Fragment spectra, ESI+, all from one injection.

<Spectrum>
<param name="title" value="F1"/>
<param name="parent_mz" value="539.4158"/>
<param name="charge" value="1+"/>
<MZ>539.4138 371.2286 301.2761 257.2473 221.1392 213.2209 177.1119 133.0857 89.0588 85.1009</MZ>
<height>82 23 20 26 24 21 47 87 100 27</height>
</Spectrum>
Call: C28H59O9+; most likely C28H58O9 as [M+H]+. No structure assigned. Class: Organooxygen compounds. Confidence 0.97. Eluted at 6.7 min.
Peak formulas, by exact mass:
  539.4138 C28H59O9+ precursor
  371.2286 C16H35O9+ (loss of C12H24)
  257.2473 C16H33O2+
  213.2209 C14H29O+
  177.1119 C8H17O4+
  133.0857 C6H13O3+
  89.0588 C4H9O2+
  85.1009 C6H13+
Possible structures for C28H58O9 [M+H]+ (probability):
  0.50 Octaethylene glycol monododecyl ether, CCCCCCCCCCCCOCCOCCOCCOCCOCCOCCOCCOCCO
  0.50 not listed

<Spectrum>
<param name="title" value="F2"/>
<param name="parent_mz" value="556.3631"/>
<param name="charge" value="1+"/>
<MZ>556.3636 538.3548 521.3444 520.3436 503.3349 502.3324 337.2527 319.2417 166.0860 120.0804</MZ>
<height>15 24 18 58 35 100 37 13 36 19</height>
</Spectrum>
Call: [M+H]+ of C33H49NO6. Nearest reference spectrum Phe-CA, CC(CCC(=O)NC(Cc1ccccc1)C(=O)O)C1CCC2C3C(O)CC4CC(O)CCC4(C)C3CC(O)C12C; the fit is partial, so an isomer is as likely. Eluted at 5.1 min.
Peak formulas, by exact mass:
  556.3636 C33H50NO6+ precursor
  520.3436 C33H46NO4+ (loss of 2 H2O)
  502.3324 C33H44NO3+ (loss of 3 H2O)
  337.2527 C24H33O+
  319.2417 C24H31+
  166.0860 C9H12NO2+
  120.0804 C8H10N+

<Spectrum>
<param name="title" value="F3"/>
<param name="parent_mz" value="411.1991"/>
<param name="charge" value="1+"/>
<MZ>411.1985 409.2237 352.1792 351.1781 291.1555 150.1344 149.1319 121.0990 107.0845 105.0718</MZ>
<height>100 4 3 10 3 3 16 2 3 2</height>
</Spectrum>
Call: C19H32NaO8+; most likely C19H32O8 as [M+Na]+. No structure assigned. Confidence 0.95. Eluted at 5.4 min.
Peak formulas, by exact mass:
  411.1985 C19H32NaO8+ precursor
  351.1781 C17H28NaO6+ (loss of C2H4O2)
  291.1555 C15H24NaO4+ (loss of C4H8O4)
  149.1319 C11H17+
  107.0845 C8H11+

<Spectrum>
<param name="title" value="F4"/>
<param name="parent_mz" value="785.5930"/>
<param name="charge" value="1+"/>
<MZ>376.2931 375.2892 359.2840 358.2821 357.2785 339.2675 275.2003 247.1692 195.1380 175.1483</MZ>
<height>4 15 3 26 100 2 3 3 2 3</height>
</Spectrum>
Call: Composition C48H81O8+; not identified further. Confidence 1.00. Eluted at 5.5 min.
Peak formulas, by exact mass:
  375.2892 C24H39O3+
  357.2785 C24H37O2+

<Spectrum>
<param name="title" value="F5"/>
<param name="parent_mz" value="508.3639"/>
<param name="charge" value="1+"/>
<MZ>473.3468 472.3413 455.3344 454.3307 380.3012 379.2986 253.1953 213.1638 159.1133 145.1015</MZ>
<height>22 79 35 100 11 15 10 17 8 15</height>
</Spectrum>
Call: C29H50NO6+; most likely C29H49NO6 as [M+H]+. No structure assigned. Confidence 0.96. Eluted at 5.1 min.
Peak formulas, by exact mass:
  472.3413 C29H46NO4+ (loss of 2 H2O)
  454.3307 C29H44NO3+ (loss of 3 H2O)
  380.3012 C19H42NO6+ (loss of C10H8)
  379.2986 C27H39O+ (loss of C2H11NO5)
  253.1953 C19H25+
  213.1638 C16H21+
  145.1015 C11H13+

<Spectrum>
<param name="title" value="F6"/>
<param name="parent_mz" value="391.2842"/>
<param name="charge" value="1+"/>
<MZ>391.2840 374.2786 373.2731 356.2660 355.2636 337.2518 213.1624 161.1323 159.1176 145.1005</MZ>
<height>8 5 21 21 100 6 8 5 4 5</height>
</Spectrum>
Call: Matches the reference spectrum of cholic acid. Formula C24H40O5, ion [M+H-H2O]+, structure CC(CCC(=O)O)C1CCC2C3C(O)CC4CC(O)CCC4(C)C3CC(O)C12C. Ambiguous: 1beta,3alpha,7alpha-Trihydroxy-5beta-cholan-24-oic Acid (CC(CCC(=O)O)C1CCC2C3C(O)CC4CC(O)CC(O)C4(C)C3CCC12C) fits too. Eluted at 4.9 min.
Peak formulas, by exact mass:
  391.2840 C24H39O4+ precursor
  373.2731 C24H37O3+ (loss of H2O)
  355.2636 C24H35O2+ (loss of 2 H2O)
  337.2518 C24H33O+ (loss of 3 H2O)
  213.1624 C16H21+ (loss of C8H18O4)
  161.1323 C12H17+
  145.1005 C11H13+

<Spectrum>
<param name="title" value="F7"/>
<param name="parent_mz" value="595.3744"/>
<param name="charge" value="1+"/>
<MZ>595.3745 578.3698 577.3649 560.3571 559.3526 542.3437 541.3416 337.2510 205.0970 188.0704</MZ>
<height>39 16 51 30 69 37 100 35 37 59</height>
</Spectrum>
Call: Formula C35H50N2O6, ion [M+H]+. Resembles Trp-CA (C12CC(O)C3(C)C(C(C)CCC(=O)NC(Cc4c[nH]c5ccccc45)C(=O)O)CCC3C1C(O)CC1CC(O)CCC12C) but not peak for peak; possibly an isomer. Eluted at 5.1 min.
Peak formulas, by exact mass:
  595.3745 C35H51N2O6+ precursor
  559.3526 C35H47N2O4+ (loss of 2 H2O)
  541.3416 C35H45N2O3+ (loss of 3 H2O)
  337.2510 C24H33O+
  205.0970 C11H13N2O2+
  188.0704 C11H10NO2+

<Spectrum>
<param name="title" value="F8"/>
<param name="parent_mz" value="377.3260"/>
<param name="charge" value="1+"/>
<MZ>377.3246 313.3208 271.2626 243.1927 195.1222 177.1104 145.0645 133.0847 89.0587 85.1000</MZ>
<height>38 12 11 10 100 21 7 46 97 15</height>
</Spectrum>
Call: C21H45O5+; most likely C21H44O5 as [M+H]+. No structure assigned. Confidence 0.95. Eluted at 7.0 min.
Peak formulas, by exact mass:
  377.3246 C21H45O5+ precursor
  271.2626 C17H35O2+ (loss of C4H10O3)
  195.1222 C8H19O5+ (loss of C13H26)
  85.1000 C6H13+
Possible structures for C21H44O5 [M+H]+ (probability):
  0.43 2-[2-[2-(2-tridecoxyethoxy)ethoxy]ethoxy]ethanol, CCCCCCCCCCCCCOCCOCCOCCOCCO
  0.05 2-[2-[2-[2-(11-methyldodecoxy)ethoxy]ethoxy]ethoxy]ethanol, CC(C)CCCCCCCCCCOCCOCCOCCOCCO
  0.52 not listed

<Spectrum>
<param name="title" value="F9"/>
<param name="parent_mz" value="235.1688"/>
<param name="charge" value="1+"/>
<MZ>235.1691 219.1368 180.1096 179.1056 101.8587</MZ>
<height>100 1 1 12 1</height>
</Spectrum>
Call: C15H22O2, seen as [M+H]+; assigned to 3,5-Ditert-butyl-4-hydroxybenzaldehyde, CC(C)(C)c1cc(C=O)cc(C(C)(C)C)c1O. Confidence 0.91. Eluted at 6.0 min.
Peak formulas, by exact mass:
  235.1691 C15H23O2+ precursor
  219.1368 C14H19O2+ (loss of CH4)
  179.1056 C11H15O2+ (*c1cc(C=O)cc(C(C)(C)C)c1O)
Possible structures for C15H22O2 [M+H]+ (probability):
  0.91 3,5-Ditert-butyl-4-hydroxybenzaldehyde, CC(C)(C)c1cc(C=O)cc(C(C)(C)C)c1O
  0.05 3,5-Di-tert-butylsalicylaldehyde, CC(C)(C)c1cc(C=O)c(O)c(C(C)(C)C)c1
  0.04 not listed

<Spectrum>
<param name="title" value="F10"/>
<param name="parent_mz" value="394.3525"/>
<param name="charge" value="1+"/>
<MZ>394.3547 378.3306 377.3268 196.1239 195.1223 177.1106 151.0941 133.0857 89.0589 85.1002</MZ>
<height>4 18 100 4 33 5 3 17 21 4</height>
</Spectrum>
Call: C21H48NO5+; most likely C21H44O5 as [M+NH4]+. No structure assigned. Class: Organooxygen compounds. Confidence 0.92. Eluted at 7.1 min.
Peak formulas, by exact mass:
  394.3547 C21H48NO5+ precursor
  377.3268 C21H45O5+ (loss of NH3)
  195.1223 C8H19O5+ (loss of C13H29N)
  85.1002 C6H13+
Possible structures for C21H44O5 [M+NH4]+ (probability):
  0.26 2-[2-[2-(2-tridecoxyethoxy)ethoxy]ethoxy]ethanol, CCCCCCCCCCCCCOCCOCCOCCOCCO
  0.03 2-[2-[2-[2-(11-methyldodecoxy)ethoxy]ethoxy]ethoxy]ethanol, CC(C)CCCCCCCCCCOCCOCCOCCOCCO
  0.71 not listed

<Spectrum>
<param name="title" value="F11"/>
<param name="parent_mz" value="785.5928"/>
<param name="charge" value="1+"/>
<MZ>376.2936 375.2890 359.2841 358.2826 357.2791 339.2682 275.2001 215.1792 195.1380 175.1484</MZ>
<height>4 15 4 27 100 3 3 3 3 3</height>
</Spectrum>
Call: Composition C48H81O8+; not identified further. Class: Steroids and steroid derivatives. Confidence 1.00. Eluted at 5.5 min.
Peak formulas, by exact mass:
  375.2890 C24H39O3+
  357.2791 C24H37O2+

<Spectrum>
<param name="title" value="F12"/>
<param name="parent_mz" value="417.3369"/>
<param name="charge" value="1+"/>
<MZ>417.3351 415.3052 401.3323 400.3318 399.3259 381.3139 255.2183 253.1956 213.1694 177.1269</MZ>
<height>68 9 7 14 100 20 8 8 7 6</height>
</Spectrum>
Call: Composition C27H45O3+; not identified further. Confidence 1.00. Eluted at 4.9 min.
Peak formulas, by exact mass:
  417.3351 C27H45O3+ precursor
  399.3259 C27H43O2+ (loss of H2O)
  381.3139 C27H41O+ (loss of 2 H2O)
  177.1269 C12H17O+
Possible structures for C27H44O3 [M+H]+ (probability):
  0.47 Secalciferol, C=C1CCC(O)CC1=CC=C1CCCC2(C)C1CCC2C(C)CCC(O)C(C)(C)O
  0.05 CC(C)CCCC(C)C1CCC2=C3C(O)C4OC45CC(O)CCC5(C)C3CCC21C
  0.48 not listed

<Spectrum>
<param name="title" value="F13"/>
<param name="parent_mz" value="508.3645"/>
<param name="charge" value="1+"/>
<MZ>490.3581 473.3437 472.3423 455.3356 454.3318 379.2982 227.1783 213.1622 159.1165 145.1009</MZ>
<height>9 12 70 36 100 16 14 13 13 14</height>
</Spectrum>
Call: Level 3: related to the [M+H]+ ion of trihydroxycholestanoic acid, CC(CCCC(C)C1CCC2C3C(O)CC4CC(O)CCC4(C)C3CC(O)C12C)C(=O)O, with +C2H3NO (+57.0215 Da). Formula C29H49NO6, [M+H]+. The link is tentative. Eluted at 5.1 min.
Peak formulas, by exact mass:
  472.3423 C29H46NO4+ (loss of 2 H2O)
  454.3318 C29H44NO3+ (loss of 3 H2O)
  379.2982 C27H39O+ (loss of C2H11NO5)
  213.1622 C16H21+
  159.1165 C12H15+
  145.1009 C11H13+

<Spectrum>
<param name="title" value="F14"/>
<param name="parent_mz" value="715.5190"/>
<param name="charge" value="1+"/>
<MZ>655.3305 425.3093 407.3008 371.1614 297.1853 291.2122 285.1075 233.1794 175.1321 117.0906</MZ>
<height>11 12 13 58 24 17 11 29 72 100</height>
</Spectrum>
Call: Composition C36H75O13+; not identified further. Confidence 0.93. Eluted at 5.7 min.
Peak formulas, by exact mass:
  425.3093 C21H45O8+
  407.3008 C21H43O7+
  297.1853 C20H25O2+
  175.1321 C9H19O3+
  117.0906 C6H13O2+
Possible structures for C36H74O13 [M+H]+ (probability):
  0.10 OCCCOCCCOCCCOCCCOCCCOCCCOCCCOCCCOCCCOCCCOCCCOCCCO
  0.09 PPG (12), CC(O)COC(C)COC(C)COC(C)COC(C)COC(C)COC(C)COC(C)COC(C)COC(C)COC(C)COC(C)CO
  0.06 COCCOCCCOCCCOCCCOCCCOCCCOCCCOCCCOCCCOCCCOCCCOCCCO
  0.75 not listed

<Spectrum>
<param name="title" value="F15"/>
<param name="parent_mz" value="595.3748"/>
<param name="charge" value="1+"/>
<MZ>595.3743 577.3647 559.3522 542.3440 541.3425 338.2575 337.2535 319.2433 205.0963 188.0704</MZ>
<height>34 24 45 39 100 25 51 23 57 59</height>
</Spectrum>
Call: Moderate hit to Trp-CA, CC(CCC(=O)NC(Cc1c[nH]c2ccccc12)C(=O)O)C1CCC2C3C(O)CC4CC(O)CCC4(C)C3CC(O)C12C; C35H50N2O6 as [M+H]+. The formula is firmer than the structure. Eluted at 5.1 min.
Peak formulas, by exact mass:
  595.3743 C35H51N2O6+ precursor
  559.3522 C35H47N2O4+ (loss of 2 H2O)
  541.3425 C35H45N2O3+ (loss of 3 H2O)
  337.2535 C24H33O+
  205.0963 C11H13N2O2+
  188.0704 C11H10NO2+

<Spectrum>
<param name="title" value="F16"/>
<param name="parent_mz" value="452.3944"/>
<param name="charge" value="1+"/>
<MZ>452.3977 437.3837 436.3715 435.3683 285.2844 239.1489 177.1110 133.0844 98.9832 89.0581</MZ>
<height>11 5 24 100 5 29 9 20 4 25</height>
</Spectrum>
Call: Composition C24H54NO6+; not identified further. Another ion of the same compound would help confirm this. Confidence 0.95. Eluted at 7.4 min.
Peak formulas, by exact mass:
  452.3977 C24H54NO6+ precursor
  435.3683 C24H51O6+ (loss of NH3)
  239.1489 C10H23O6+

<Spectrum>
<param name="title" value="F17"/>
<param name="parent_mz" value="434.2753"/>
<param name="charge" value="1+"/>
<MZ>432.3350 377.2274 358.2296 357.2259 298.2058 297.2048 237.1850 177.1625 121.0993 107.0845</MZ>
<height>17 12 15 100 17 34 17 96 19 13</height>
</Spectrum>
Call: C21H40NO8+; most likely C21H36O8 as [M+NH4]+. No structure assigned. Confidence 0.92. Eluted at 5.8 min.
Peak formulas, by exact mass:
  357.2259 C19H33O6+ (loss of C2H7NO2)
  297.2048 C17H29O4+ (loss of C4H11NO4)
  237.1850 C15H25O2+ (loss of C6H15NO6)
  177.1625 C13H21+
  107.0845 C8H11+
Possible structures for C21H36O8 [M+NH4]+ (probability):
  0.07 [7-acetyloxy-4,4-bis(3-acetyloxypropyl)heptyl] acetate, CC(=O)OCCCC(CCCOC(C)=O)(CCCOC(C)=O)CCCOC(C)=O
  0.05 [(2S,3S,4R)-2,3,4-triacetyloxytridecyl] acetate, CCCCCCCCCC(OC(C)=O)C(OC(C)=O)C(COC(C)=O)OC(C)=O
  0.88 not listed

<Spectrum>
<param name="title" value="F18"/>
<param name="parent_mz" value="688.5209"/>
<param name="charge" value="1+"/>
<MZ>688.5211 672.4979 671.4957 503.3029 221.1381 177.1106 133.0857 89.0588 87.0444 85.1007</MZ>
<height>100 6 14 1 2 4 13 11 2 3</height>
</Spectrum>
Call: C34H74NO12+; most likely C34H70O12 as [M+NH4]+. No structure assigned. Confidence 0.88. Eluted at 6.6 min.
Peak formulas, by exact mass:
  688.5211 C34H74NO12+ precursor
  671.4957 C34H71O12+ (loss of NH3)
  503.3029 C22H47O12+ (loss of C12H27N)
  221.1381 C10H21O5+
  133.0857 C6H13O3+
  89.0588 C4H9O2+
  87.0444 C4H7O2+
  85.1007 C6H13+
Possible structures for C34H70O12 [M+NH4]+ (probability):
  0.48 CCCCCCCCCCCCOCCOCCOCCOCCOCCOCCOCCOCCOCCOCCOCCO
  0.52 not listed

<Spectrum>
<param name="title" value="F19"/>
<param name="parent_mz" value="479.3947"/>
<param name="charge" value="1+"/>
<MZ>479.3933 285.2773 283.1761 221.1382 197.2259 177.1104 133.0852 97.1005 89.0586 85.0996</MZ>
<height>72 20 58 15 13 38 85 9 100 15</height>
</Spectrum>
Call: C26H55O7+; most likely C26H54O7 as [M+H]+. No structure assigned. Confidence 0.99. Eluted at 7.3 min.
Peak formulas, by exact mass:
  479.3933 C26H55O7+ precursor
  285.2773 C18H37O2+ (loss of C8H18O5)
  283.1761 C12H27O7+ (loss of C14H28)
  197.2259 C14H29+
  97.1005 C7H13+
Possible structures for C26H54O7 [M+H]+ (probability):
  0.47 3,6,9,12,15,18-Hexaoxadotriacontan-1-ol, CCCCCCCCCCCCCCOCCOCCOCCOCCOCCOCCO
  0.53 not listed

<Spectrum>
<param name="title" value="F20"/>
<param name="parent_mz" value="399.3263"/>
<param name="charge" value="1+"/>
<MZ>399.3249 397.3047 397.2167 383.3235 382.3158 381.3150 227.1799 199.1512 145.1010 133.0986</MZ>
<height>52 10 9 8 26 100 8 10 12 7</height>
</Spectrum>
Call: Composition C27H43O2+; not identified further. Confidence 0.99. Eluted at 5.0 min.
Peak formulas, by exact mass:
  399.3249 C27H43O2+ precursor
  381.3150 C27H41O+ (loss of H2O)
  227.1799 C17H23+ (loss of C10H20O2)
  145.1010 C11H13+
Possible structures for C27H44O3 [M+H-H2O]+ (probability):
  0.15 epoxy-7alpha-hydroxycholesterol, CC(CCC1OC1(C)C)C1CCC2C3C(O)C=C4CC(O)CCC4(C)C3CCC12C
  0.13 Calcitriol, C=C1C(=CC=C2CCCC3(C)C2CCC3C(C)CCCC(C)(C)O)CC(O)CC1O
  0.10 Secalciferol, C=C1CCC(O)CC1=CC=C1CCCC2(C)C1CCC2C(C)CCC(O)C(C)(C)O
  0.04 CC(C)C(=O)CCC(C)C1CCC2C3C(O)C=C4CC(O)CCC4(C)C3CCC12C
  0.04 Tacalcitol, C=C1C(=CC=C2CCCC3(C)C2CCC3C(C)CCC(O)C(C)C)CC(O)CC1O
  0.54 not listed

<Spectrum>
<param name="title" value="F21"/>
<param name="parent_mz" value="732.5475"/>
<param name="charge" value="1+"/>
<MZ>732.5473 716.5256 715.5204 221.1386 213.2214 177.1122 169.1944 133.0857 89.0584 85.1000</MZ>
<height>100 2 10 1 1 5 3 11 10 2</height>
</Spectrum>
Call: C36H78NO13+; most likely C36H74O13 as [M+NH4]+. No structure assigned. Confidence 0.97. Eluted at 6.6 min.
Peak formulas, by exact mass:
  732.5473 C36H78NO13+ precursor
  715.5204 C36H75O13+ (loss of NH3)
  221.1386 C10H21O5+
  213.2214 C14H29O+
  177.1122 C8H17O4+
  169.1944 C12H25+
  133.0857 C6H13O3+
Possible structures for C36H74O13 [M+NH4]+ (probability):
  0.42 CCCCCCCCCCCCOCCOCCOCCOCCOCCOCCOCCOCCOCCOCCOCCOCCO
  0.58 not listed

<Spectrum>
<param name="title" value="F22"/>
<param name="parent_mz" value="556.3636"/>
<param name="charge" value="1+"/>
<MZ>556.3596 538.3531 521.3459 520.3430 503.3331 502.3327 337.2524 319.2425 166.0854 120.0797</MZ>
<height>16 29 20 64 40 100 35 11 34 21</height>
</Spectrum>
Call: Formula C33H49NO6, ion [M+H]+. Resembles Phe-CA (CC(CCC(=O)NC(Cc1ccccc1)C(=O)O)C1CCC2C3C(O)CC4CC(O)CCC4(C)C3CC(O)C12C) but not peak for peak; possibly an isomer. Eluted at 5.2 min.
Peak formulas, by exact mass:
  556.3596 C33H50NO6+ precursor
  520.3430 C33H46NO4+ (loss of 2 H2O)
  502.3327 C33H44NO3+ (loss of 3 H2O)
  337.2524 C24H33O+
  319.2425 C24H31+
  166.0854 C9H12NO2+
  120.0797 C8H10N+

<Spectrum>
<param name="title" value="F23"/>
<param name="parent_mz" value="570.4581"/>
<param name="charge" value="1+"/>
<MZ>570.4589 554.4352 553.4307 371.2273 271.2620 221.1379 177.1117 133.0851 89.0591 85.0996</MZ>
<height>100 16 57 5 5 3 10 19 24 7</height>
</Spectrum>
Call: C29H64NO9+; most likely C29H60O9 as [M+NH4]+. No structure assigned. Confidence 0.97. Eluted at 7.0 min.
Peak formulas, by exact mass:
  570.4589 C29H64NO9+ precursor
  553.4307 C29H61O9+ (loss of NH3)
  371.2273 C16H35O9+ (loss of C13H29N)
  271.2620 C17H35O2+
  221.1379 C10H21O5+
  177.1117 C8H17O4+
  133.0851 C6H13O3+
  89.0591 C4H9O2+
Possible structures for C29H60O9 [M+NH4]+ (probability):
  0.33 CCCCCCCCCCCCCOCCOCCOCCOCCOCCOCCOCCOCCO
  0.07 CC(C)CCCCCCCCCCOCCOCCOCCOCCOCCOCCOCCOCCO
  0.60 not listed

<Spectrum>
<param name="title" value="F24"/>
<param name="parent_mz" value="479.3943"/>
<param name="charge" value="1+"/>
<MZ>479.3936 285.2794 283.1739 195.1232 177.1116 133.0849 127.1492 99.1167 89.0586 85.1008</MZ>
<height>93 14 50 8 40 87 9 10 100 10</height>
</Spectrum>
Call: C26H55O7+; most likely C26H54O7 as [M+H]+. No structure assigned. Confidence 0.99. Eluted at 7.4 min.
Peak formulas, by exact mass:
  479.3936 C26H55O7+ precursor
  285.2794 C18H37O2+ (loss of C8H18O5)
  283.1739 C12H27O7+ (loss of C14H28)
  195.1232 C8H19O5+
  99.1167 C7H15+
  85.1008 C6H13+
Possible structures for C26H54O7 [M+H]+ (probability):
  0.47 3,6,9,12,15,18-Hexaoxadotriacontan-1-ol, CCCCCCCCCCCCCCOCCOCCOCCOCCOCCOCCO
  0.53 not listed

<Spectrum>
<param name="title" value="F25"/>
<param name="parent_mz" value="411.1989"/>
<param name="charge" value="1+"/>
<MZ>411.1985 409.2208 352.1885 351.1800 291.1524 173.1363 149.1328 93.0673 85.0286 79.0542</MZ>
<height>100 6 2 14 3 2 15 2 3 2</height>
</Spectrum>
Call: C19H32NaO8+; most likely C19H32O8 as [M+Na]+. No structure assigned. Confidence 0.91. Eluted at 5.4 min.
Peak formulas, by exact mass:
  411.1985 C19H32NaO8+ precursor
  352.1885 C19H28O6+•
  351.1800 C19H27O6+ (loss of H5NaO2)
  149.1328 C11H17+
  85.0286 C4H5O2+
  79.0542 C6H7+

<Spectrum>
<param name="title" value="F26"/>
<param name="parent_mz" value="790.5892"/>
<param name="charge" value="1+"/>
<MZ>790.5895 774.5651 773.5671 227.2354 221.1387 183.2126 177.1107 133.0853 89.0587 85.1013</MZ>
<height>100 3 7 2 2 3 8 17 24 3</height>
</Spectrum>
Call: C39H84NO14+; most likely C39H80O14 as [M+NH4]+. No structure assigned. Class: Organooxygen compounds. Confidence 0.91. Eluted at 6.9 min.
Peak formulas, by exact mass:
  790.5895 C39H84NO14+ precursor
  227.2354 C15H31O+
  221.1387 C10H21O5+
  177.1107 C8H17O4+
  133.0853 C6H13O3+
  89.0587 C4H9O2+
  85.1013 C6H13+
Possible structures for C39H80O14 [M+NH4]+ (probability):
  0.37 CCCCCCCCCCCCCOCCOCCOCCOCCOCCOCCOCCOCCOCCOCCOCCOCCOCCO
  0.06 CC(C)CCCCCCCCCCOCCOCCOCCOCCOCCOCCOCCOCCOCCOCCOCCOCCOCCO
  0.57 not listed

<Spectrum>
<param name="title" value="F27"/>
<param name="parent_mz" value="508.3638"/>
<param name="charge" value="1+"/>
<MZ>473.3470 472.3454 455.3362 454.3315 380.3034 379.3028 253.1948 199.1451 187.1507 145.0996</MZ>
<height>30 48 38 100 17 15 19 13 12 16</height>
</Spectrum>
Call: C29H50NO6+; most likely C29H49NO6 as [M+H]+. No structure assigned. Confidence 0.93. Eluted at 5.0 min.
Peak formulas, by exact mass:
  473.3470 C29H47NO4+•
  454.3315 C29H44NO3+ (loss of 3 H2O)
  379.3028 C20H43O6+ (loss of C9H7N)
  253.1948 C19H25+

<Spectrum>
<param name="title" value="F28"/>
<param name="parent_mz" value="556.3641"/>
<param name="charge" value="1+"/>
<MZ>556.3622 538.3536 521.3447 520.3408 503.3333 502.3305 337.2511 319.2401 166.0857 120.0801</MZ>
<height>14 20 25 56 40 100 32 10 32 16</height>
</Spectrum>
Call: C33H49NO6, [M+H]+: Phe-CA or an isomer (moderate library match). CC(CCC(=O)NC(Cc1ccccc1)C(=O)O)C1CCC2C3C(O)CC4CC(O)CCC4(C)C3CC(O)C12C. Eluted at 5.1 min.
Peak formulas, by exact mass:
  556.3622 C33H50NO6+ precursor
  520.3408 C33H46NO4+ (loss of 2 H2O)
  502.3305 C33H44NO3+ (loss of 3 H2O)
  337.2511 C24H33O+
  319.2401 C24H31+
  166.0857 C9H12NO2+
  120.0801 C8H10N+

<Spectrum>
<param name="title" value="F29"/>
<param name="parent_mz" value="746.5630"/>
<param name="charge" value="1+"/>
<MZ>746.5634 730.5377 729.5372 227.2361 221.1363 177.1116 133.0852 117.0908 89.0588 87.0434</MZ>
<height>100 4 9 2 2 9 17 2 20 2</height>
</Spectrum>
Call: C37H80NO13+; most likely C37H76O13 as [M+NH4]+. No structure assigned. Confidence 0.96. Eluted at 6.9 min.
Peak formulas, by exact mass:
  746.5634 C37H80NO13+ precursor
  729.5372 C37H77O13+ (loss of NH3)
  227.2361 C15H31O+
  177.1116 C8H17O4+
  133.0852 C6H13O3+
  117.0908 C6H13O2+
  89.0588 C4H9O2+
  87.0434 C4H7O2+
Possible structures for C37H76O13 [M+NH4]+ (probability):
  0.34 CCCCCCCCCCCCCOCCOCCOCCOCCOCCOCCOCCOCCOCCOCCOCCOCCO
  0.06 CC(C)CCCCCCCCCCOCCOCCOCCOCCOCCOCCOCCOCCOCCOCCOCCOCCO
  0.60 not listed

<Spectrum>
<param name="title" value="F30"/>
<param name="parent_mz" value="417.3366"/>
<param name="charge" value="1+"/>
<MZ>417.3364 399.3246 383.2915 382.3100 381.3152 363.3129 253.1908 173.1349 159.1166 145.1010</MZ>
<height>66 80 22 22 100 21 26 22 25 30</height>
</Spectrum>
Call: Composition C27H45O3+; not identified further. Confidence 1.00. Eluted at 5.0 min.
Peak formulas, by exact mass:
  417.3364 C27H45O3+ precursor
  399.3246 C27H43O2+ (loss of H2O)
  383.2915 C26H39O2+ (loss of CH6O)
  381.3152 C27H41O+ (loss of 2 H2O)
  159.1166 C12H15+
  145.1010 C11H13+

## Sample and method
Source: Homo sapiens
Mass spectrometer: maXis
Study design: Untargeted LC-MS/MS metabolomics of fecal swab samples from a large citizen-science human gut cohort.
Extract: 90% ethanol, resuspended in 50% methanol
Clinical group: unhealthy (not otherwise specified)
Material: feces
Data set: AmericanGut3K dataset
Keywords: Fecal
